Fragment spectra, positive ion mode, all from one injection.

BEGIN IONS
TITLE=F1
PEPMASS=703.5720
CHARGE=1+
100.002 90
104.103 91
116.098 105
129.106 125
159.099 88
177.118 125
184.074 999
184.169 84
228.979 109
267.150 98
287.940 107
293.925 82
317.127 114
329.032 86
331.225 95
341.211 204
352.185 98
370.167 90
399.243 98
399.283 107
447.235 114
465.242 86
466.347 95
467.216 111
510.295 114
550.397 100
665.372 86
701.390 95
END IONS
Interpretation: Lipid: SM 34:1;O2 (C39H79N2O6P, [M+H]+). Only the total of carbons and double bonds is known. Retention 7.6 min.
Peaks:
  m/z 100.002 C3H2NO3+
  m/z 184.074 C5H15NO4P+
  m/z 184.169 C11H22NO+
  m/z 341.211 C22H29O3+

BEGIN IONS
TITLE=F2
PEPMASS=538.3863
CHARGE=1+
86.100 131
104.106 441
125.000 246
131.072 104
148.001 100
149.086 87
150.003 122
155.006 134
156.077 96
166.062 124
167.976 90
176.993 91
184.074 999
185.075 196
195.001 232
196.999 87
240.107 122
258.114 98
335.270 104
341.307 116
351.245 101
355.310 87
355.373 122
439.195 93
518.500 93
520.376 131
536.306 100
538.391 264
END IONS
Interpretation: Fragments are those of a lysophosphatidylcholine. Mass fits LPC 19:0, C27H56NO7P, as [M+H]+. Retention 7.8 min.
Peaks:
  m/z 104.106 C5H14NO+
  m/z 125.000 C2H6O4P+
  m/z 166.062 C5H13NO3P+
  m/z 184.074 C5H15NO4P+
  m/z 335.270 C18H40O3P+
  m/z 341.307 C24H39N+•
  m/z 520.376 C27H55NO6P+
  m/z 538.391 C27H57NO7P+ precursor

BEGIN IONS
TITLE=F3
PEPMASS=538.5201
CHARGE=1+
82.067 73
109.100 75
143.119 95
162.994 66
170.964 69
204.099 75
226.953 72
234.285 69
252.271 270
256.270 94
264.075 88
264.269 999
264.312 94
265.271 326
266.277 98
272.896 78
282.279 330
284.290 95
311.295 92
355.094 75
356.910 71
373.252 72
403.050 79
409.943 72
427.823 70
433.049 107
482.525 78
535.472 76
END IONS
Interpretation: ceramide; Cer 18:1;O2/16:0; C34H67NO3; [M+H]+. Double-bond positions are not determined. Retention 12.7 min.
Peaks:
  m/z 264.269 C18H34N+
  m/z 282.279 C18H36NO+
  m/z 311.295 C20H39O2+

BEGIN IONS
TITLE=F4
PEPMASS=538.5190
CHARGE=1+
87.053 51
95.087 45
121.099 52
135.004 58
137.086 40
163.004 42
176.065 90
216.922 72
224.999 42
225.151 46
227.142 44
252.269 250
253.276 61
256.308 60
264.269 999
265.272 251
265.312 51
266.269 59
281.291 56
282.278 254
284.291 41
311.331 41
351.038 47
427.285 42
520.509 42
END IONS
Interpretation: Lipid: Cer 18:1;O2/16:0 (C34H67NO3, [M+H]+). Retention 12.7 min.
Peaks:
  m/z 252.269 C17H34N+
  m/z 264.269 C18H34N+
  m/z 282.278 C18H36NO+
  m/z 311.331 C21H43O+
  m/z 520.509 C34H66NO2+

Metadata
Sample origin: Mus musculus
Mass spectrometer: maXis
Preparation in this study: Frozen duodenum extracted with methanol-water (7:3); reverse-phase C18 LC-MS on a Bruker maXis impact HD, electrospray positive mode.
Genotype: germ free
Extract: methanol-water (7:3)
Method: C18 reverse phase, ESI positive, maXis impact HD
Material: duodenum tissue
Title: GF vs. SPF Mouse Duodenum
